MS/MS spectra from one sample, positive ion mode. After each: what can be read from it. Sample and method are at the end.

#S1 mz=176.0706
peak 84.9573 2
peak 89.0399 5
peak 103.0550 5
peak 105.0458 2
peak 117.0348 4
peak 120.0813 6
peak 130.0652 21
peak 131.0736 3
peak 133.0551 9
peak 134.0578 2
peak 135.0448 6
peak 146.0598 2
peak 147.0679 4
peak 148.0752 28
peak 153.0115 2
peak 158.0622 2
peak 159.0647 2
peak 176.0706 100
Ion C10H10NO2+, likely [M+H]+ of C10H9NO2; structure open. Confidence 0.98. Observed at 41 s.
Annotated peaks: 103.0550 C8H7+ (C2H3NO2 lost) | 117.0348 C8H5O+ (C2H5NO lost) | 120.0813 C8H10N+ (C2O2 lost) | 130.0652 C9H8N+ (CH2O2 lost) | 135.0448 C8H7O2+ (C2H3N lost) | 146.0598 C9H8NO+ (CH2O lost) | 147.0679 C9H9NO+• | 148.0752 C9H10NO+ (CO lost) | 176.0706 C10H10NO2+ precursor

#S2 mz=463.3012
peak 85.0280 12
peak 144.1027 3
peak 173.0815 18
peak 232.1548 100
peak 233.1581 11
The ion is C22H43N2O8+. Confidence 0.97. Observed at 52 s.
Annotated peaks: 85.0280 C4H5O2+ | 173.0815 C8H13O4+ | 232.1548 C11H22NO4+

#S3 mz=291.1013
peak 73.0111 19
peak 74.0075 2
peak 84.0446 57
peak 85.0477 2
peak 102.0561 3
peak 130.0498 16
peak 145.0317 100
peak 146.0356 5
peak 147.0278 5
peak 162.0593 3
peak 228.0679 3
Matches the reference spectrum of Glutamyl-S-allylcysteine. Formula C11H18N2O5S, ion [M+H]+, structure C=CCSCC(NC(=O)CCC(N)C(=O)O)C(=O)O. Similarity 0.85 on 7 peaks. Observed at 54 s.
Annotated peaks: 73.0111 C3H5S+ | 84.0446 C4H6NO+ | 130.0498 C5H8NO3+ (*C(=O)CCC(N)C(=O)O) | 145.0317 C6H9O2S+ (*C(CSCC=C)C(=O)O) | 162.0593 C6H12NO2S+ (*NC(CSCC=C)C(=O)O)

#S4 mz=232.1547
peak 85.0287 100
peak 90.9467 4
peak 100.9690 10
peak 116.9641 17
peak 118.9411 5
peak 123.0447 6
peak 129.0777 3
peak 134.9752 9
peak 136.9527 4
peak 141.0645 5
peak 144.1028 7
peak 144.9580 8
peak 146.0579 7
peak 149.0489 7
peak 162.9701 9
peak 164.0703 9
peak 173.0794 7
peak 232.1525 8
The ion is C11H22NO4+. Confidence 0.98. Observed at 81 s.
Annotated peaks: 85.0287 C4H5O2+ | 123.0447 C7H7O2+ | 144.1028 C7H14NO2+ (C4H8O2 lost) | 232.1525 C11H22NO4+ precursor

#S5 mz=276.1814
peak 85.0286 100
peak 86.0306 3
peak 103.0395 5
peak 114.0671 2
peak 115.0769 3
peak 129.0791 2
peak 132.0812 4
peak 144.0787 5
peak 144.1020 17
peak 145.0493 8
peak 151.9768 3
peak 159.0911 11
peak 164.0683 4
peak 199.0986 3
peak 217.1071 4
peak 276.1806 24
CAR 6:0;O, C13H25NO5, [M+H]+; acylcarnitine by its class-specific fragments. Only the carbons, unsaturation and extra oxygens of the chain are known. Observed at 120 s.
Annotated peaks: 85.0286 C4H5O2+ | 103.0395 C4H7O3+ | 144.1020 C7H14NO2+ | 145.0493 C6H9O4+ | 276.1806 C13H26NO5+ precursor

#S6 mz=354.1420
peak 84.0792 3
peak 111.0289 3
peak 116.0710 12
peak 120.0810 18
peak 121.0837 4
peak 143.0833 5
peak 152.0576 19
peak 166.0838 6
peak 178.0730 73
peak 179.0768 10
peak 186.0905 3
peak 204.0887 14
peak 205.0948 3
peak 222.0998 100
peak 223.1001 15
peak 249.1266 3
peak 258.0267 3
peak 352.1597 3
Ion C14H20N5O6+, likely [M+H]+ of C14H19N5O6; structure open. Confidence 0.94. Observed at 129 s.
Annotated peaks: 116.0710 C5H10NO2+ | 120.0810 C8H10N+ | 152.0576 C5H6N5O+ | 178.0730 C7H8N5O+ | 204.0887 C9H10N5O+ | 222.0998 C9H12N5O2+
Ranked candidates for C14H19N5O6 [M+H]+: CC1CC(O)n2c(nc3c(ncn3C3OC(CO)C(O)C3O)c2=O)N1, p=0.28 | O=c1[nH]cnc2c1nc(N1CCOCC1)n2C1OC(CO)C(O)C1O, p=0.14 | not listed, p=0.58

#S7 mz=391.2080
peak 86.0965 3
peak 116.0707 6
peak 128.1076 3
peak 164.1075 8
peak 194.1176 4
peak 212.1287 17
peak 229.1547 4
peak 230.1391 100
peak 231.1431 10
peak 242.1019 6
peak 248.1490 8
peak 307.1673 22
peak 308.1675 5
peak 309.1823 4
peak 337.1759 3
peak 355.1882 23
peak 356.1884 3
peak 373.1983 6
Ion C17H31N2O8+, likely [M+H]+ of C17H30N2O8; structure open. Confidence 0.94. Observed at 130 s.
Annotated peaks: 116.0707 C5H10NO2+ | 164.1075 C10H14NO+ | 194.1176 C11H16NO2+ | 212.1287 C11H18NO3+ | 229.1547 C11H21N2O3+ | 230.1391 C11H20NO4+ | 242.1019 C11H16NO5+ | 248.1490 C11H22NO5+ | 307.1673 C16H23N2O4+ (CH8O4 lost) | 355.1882 C17H27N2O6+ (2 H2O lost) | 373.1983 C17H29N2O7+ (H2O lost)
Ranked candidates for C17H30N2O8 [M+H]+: CC(C)CC(NCC(=O)C(O)C(O)C(O)CO)C(=O)N1CCCC1C(=O)O (in silico), p=0.17 | CCC(C)C(NCC(=O)C(O)C(O)C(O)CO)C(=O)N1CCCC1C(=O)O (in silico), p=0.03 | not listed, p=0.80

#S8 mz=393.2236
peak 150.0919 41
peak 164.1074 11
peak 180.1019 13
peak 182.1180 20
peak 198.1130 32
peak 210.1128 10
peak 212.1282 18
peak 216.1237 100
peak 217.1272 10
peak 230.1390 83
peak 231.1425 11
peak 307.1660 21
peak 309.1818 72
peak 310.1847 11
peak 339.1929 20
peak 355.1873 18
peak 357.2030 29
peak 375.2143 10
Ion C17H33N2O8+, likely [M+H]+ of C17H32N2O8; structure open. Class: Carboxylic acids and derivatives. Confidence 0.98. Observed at 134 s.
Annotated peaks: 150.0919 C9H12NO+ | 164.1074 C10H14NO+ | 180.1019 C10H14NO2+ | 182.1180 C10H16NO2+ | 198.1130 C10H16NO3+ | 210.1128 C11H16NO3+ | 212.1282 C11H18NO3+ | 216.1237 C10H18NO4+ | 230.1390 C11H20NO4+ | 307.1660 C16H23N2O4+ (CH10O4 lost) | 309.1818 C16H25N2O4+ (CH8O4 lost) | 339.1929 C17H27N2O5+ (3 H2O lost) | 357.2030 C17H29N2O6+ (2 H2O lost) | 375.2143 C17H31N2O7+ (H2O lost)

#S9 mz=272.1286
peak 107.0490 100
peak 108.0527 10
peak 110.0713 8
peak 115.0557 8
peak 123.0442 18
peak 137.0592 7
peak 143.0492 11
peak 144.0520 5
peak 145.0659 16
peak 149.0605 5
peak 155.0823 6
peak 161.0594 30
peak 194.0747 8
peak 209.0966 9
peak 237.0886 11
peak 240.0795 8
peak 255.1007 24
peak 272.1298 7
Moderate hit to Higenamine, Oc1ccc(CC2NCCc3cc(O)c(O)cc32)cc1; C16H17NO3 as [M+H]+. The formula is firmer than the structure. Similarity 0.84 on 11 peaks. Observed at 134 s.
Annotated peaks: 107.0490 C7H7O+ | 123.0442 C7H7O2+ | 137.0592 C8H9O2+ | 143.0492 C10H7O+ | 145.0659 C10H9O+ | 149.0605 C9H9O2+ | 161.0594 C10H9O2+ | 209.0966 C15H13O+ (CH5NO2 lost) | 255.1007 C16H15O3+ (NH3 lost) | 272.1298 C16H18NO3+ precursor

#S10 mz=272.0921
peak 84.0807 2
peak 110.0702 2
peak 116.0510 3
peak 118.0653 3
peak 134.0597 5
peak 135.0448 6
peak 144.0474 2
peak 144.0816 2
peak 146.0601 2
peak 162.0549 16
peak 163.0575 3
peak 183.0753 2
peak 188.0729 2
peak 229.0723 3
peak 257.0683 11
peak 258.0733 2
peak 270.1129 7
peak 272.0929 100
Ion C15H14NO4+, likely [M+H]+ of C15H13NO4; structure open. Confidence 0.91. Observed at 140 s.
Annotated peaks: 118.0653 C8H8N+ | 134.0597 C8H8NO+ | 135.0448 C8H7O2+ | 144.0816 C10H10N+ | 146.0601 C9H8NO+ | 162.0549 C9H8NO2+ | 257.0683 C14H11NO4+• | 272.0929 C15H14NO4+ precursor

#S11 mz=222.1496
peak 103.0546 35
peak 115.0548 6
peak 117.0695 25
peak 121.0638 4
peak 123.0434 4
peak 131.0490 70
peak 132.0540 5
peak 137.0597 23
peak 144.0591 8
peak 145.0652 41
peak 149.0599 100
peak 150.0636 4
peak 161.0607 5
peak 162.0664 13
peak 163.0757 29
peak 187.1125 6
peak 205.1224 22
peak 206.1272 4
The ion is C13H20NO2+. Class: Tetrahydroisoquinolines. Confidence 1.00. Observed at 148 s.
Annotated peaks: 103.0546 C8H7+ | 115.0548 C9H7+ | 117.0695 C9H9+ | 123.0434 C7H7O2+ (C6H13N lost) | 137.0597 C8H9O2+ (C5H11N lost) | 145.0652 C10H9O+ (C3H11NO lost) | 149.0599 C9H9O2+ (C4H11N lost) | 163.0757 C10H11O2+ (C3H9N lost) | 187.1125 C13H15O+ (H2O + NH3 lost) | 205.1224 C13H17O2+ (NH3 lost)

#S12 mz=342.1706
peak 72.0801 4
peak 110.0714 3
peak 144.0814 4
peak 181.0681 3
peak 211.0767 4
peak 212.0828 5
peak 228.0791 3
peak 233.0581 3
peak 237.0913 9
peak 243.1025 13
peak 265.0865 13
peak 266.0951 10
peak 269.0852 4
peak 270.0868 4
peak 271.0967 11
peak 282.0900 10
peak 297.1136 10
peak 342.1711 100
The ion is C20H24NO4+. Confidence 0.99. Observed at 150 s.
Annotated peaks: 72.0801 C4H10N+ | 144.0814 C10H10N+ | 211.0767 C14H11O2+ | 212.0828 C14H12O2+• | 228.0791 C14H12O3+• | 237.0913 C16H13O2+ | 243.1025 C15H15O3+ (C5H9NO lost) | 265.0865 C17H13O3+ (C3H11NO lost) | 266.0951 C17H14O3+• | 271.0967 C16H15O4+ (C4H9N lost) | 282.0900 C17H14O4+• | 297.1136 C18H17O4+ (C2H7N lost) | 342.1711 C20H24NO4+ precursor

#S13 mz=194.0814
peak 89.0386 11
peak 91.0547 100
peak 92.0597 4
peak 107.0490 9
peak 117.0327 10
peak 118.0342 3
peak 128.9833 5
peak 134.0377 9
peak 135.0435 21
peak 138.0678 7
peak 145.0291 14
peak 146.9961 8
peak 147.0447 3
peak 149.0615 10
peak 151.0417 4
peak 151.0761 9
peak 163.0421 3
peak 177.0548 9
The ion is C10H12NO3+. Confidence 1.00. Observed at 158 s.
Annotated peaks: 89.0386 C7H5+ | 91.0547 C7H7+ | 107.0490 C7H7O+ (C3H5NO2 lost) | 117.0327 C8H5O+ (C2H7NO2 lost) | 135.0435 C8H7O2+ (C2H5NO lost) | 145.0291 C9H5O2+ (CH7NO lost) | 151.0761 C9H11O2+ (HNCO lost) | 177.0548 C10H9O3+ (NH3 lost)

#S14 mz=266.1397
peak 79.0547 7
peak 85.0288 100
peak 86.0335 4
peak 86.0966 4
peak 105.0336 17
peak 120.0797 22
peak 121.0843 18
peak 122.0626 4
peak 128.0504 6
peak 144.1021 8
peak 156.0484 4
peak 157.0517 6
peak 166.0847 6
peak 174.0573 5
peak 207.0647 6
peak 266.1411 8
The ion is C14H20NO4+. Confidence 1.00. Observed at 160 s.
Annotated peaks: 79.0547 C6H7+ | 85.0288 C4H5O2+ | 86.0966 C5H12N+ | 105.0336 C7H5O+ | 128.0504 C9H6N+ | 144.1021 C7H14NO2+ | 207.0647 C11H11O4+ (C3H9N lost) | 266.1411 C14H20NO4+ precursor
Ranked candidates for C14H19NO4 [M+H]+: Benzoyl-carnitine, C[N+](C)(C)CC(CC(=O)[O-])OC(=O)c1ccccc1, p=0.30 | not listed, p=0.70

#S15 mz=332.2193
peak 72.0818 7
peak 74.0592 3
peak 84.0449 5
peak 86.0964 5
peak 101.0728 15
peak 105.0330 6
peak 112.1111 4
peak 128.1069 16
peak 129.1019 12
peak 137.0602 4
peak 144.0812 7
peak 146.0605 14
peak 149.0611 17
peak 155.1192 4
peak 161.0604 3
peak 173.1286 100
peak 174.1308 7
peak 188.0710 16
Ion C15H30N3O5+, likely [M+H]+ of C15H29N3O5; structure open. Confidence 0.96. Observed at 166 s.
Annotated peaks: 72.0818 C4H10N+ | 84.0449 C4H6NO+ | 86.0964 C5H12N+ | 105.0330 C7H5O+ | 128.1069 C7H14NO+ | 129.1019 C6H13N2O+ | 137.0602 C8H9O2+ | 144.0812 C10H10N+ | 146.0605 C9H8NO+ | 149.0611 C9H9O2+ | 155.1192 C8H15N2O+ | 173.1286 C8H17N2O2+
Ranked candidates for C15H29N3O5 [M+H]+: Thr-Val-Leu, CC(C)CC(NC(=O)C(NC(=O)C(N)C(C)O)C(C)C)C(=O)O, p=0.13 | Thr-Val-Ile, CCC(C)C(NC(=O)C(NC(=O)C(N)C(C)O)C(C)C)C(=O)O, p=0.07 | not listed, p=0.80

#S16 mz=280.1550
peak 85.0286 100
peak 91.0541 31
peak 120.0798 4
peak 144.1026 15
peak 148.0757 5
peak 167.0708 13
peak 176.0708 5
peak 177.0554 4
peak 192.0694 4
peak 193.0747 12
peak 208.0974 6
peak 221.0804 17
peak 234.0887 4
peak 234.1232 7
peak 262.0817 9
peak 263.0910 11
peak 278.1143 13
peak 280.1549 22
The ion is C15H22NO4+. Confidence 1.00. Observed at 171 s.
Annotated peaks: 85.0286 C4H5O2+ | 91.0541 C7H7+ | 144.1026 C7H14NO2+ | 148.0757 C9H10NO+ | 167.0708 C9H11O3+ | 176.0708 C10H10NO2+ | 193.0747 C10H11NO3+• | 208.0974 C11H14NO3+ (C4H8O lost) | 221.0804 C12H13O4+ (C3H9N lost) | 280.1549 C15H22NO4+ precursor

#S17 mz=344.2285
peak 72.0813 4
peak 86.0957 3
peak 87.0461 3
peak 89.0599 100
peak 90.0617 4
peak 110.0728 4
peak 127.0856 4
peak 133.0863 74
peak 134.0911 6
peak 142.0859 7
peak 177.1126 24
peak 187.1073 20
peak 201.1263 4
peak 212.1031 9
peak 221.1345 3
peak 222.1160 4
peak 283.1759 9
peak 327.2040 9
Best structure, with high confidence: heptaethylene glycol, OCCOCCOCCOCCOCCOCCOCCO (C14H30O8, [M+NH4]+). Confidence 0.92. Observed at 174 s.
Annotated peaks: 89.0599 C4H9O2+ (*CCOCCO) | 133.0863 C6H13O3+ (*CCOCCOCCO) | 177.1126 C8H17O4+ (*CCOCCOCCOCCO) | 283.1759 C12H27O7+ (*OCCOCCOCCOCCOCCOCCO) | 327.2040 C14H31O8+ (NH3 lost)
Ranked candidates for C14H30O8 [M+NH4]+: heptaethylene glycol, OCCOCCOCCOCCOCCOCCOCCO, p=0.92 | not listed, p=0.08

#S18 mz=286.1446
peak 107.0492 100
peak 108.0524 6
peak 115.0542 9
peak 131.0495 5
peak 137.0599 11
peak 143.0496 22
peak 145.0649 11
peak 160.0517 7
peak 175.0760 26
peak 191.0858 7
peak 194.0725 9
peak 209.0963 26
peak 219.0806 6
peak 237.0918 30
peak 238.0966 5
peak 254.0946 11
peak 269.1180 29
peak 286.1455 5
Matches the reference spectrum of Coclaurine. Formula C17H19NO3, ion [M+H]+, structure COc1cc2c(cc1O)C(Cc1ccc(O)cc1)NCC2. Observed at 176 s.
Annotated peaks: 107.0492 C7H7O+ hydroxybenzyl | 115.0542 C9H7+ | 131.0495 C9H7O+ | 137.0599 C8H9O2+ | 143.0496 C10H7O+ | 145.0649 C10H9O+ | 175.0760 C11H11O2+ | 191.0858 C15H11+ (C2H9NO3 lost) | 209.0963 C15H13O+ (C2H7NO2 lost) | 219.0806 C16H11O+ (CH9NO2 lost) | 237.0918 C16H13O2+ (CH7NO lost) | 254.0946 C16H14O3+• | 269.1180 C17H17O3+ (NH3 lost) | 286.1455 C17H20NO3+ precursor

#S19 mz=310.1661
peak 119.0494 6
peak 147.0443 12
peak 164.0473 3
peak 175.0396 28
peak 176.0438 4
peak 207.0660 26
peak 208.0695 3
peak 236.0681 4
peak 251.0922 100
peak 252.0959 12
C16H24NO5, seen as [M]+. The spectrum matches Sinapine, COc1cc(C=CC(=O)OCC[N+](C)(C)C)cc(OC)c1O (MSI level 2). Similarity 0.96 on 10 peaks. Observed at 177 s.
Annotated peaks: 119.0494 C8H7O+ | 147.0443 C9H7O2+ coumaroyl acylium | 207.0660 C11H11O4+ (*C(=O)C=Cc1cc(OC)c(O)c(OC)c1) | 251.0922 C13H15O5+ (*CCOC(=O)C=Cc1cc(OC)c(O)c(OC)c1)

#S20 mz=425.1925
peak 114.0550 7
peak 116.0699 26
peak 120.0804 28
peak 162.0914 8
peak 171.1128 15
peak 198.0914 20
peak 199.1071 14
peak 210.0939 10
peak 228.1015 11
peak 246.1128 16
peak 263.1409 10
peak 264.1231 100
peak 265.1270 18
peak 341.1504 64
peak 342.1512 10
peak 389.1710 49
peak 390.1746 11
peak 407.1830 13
Ion C20H29N2O8+, likely [M+H]+ of C20H28N2O8; structure open. Confidence 0.92. Observed at 179 s.
Annotated peaks: 114.0550 C5H8NO2+ | 116.0699 C5H10NO2+ | 120.0804 C8H10N+ | 162.0914 C10H12NO+ | 171.1128 C8H15N2O2+ | 198.0914 C13H12NO+ | 199.1071 C9H15N2O3+ | 228.1015 C14H14NO2+ | 246.1128 C14H16NO3+ | 263.1409 C14H19N2O3+ | 264.1231 C14H18NO4+ | 341.1504 C19H21N2O4+ (CH8O4 lost) | 389.1710 C20H25N2O6+ (2 H2O lost) | 407.1830 C20H27N2O7+ (H2O lost)
Ranked candidates for C20H28N2O8 [M+H]+: O=C(CNC(Cc1ccccc1)C(=O)N1CCCC1C(=O)O)C(O)C(O)C(O)CO (in silico), p=0.13 | O=C(O)C1CCCN1C(=O)C(Cc1ccccc1)NCC1(O)OC(CO)C(O)C1O (in silico), p=0.04 | not listed, p=0.83

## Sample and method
Source given for the study: food metagenome
Acquired on: maXis
Study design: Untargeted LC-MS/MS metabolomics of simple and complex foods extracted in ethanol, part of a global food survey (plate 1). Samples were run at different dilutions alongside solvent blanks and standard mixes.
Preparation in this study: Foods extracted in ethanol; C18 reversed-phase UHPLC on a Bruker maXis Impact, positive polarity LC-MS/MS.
Run details: material: food; extract: ethanol; dose: 1x dilution; method: C18 RP-UHPLC, positive mode, maXis Impact
Data set: FOOD Project - Plate 1
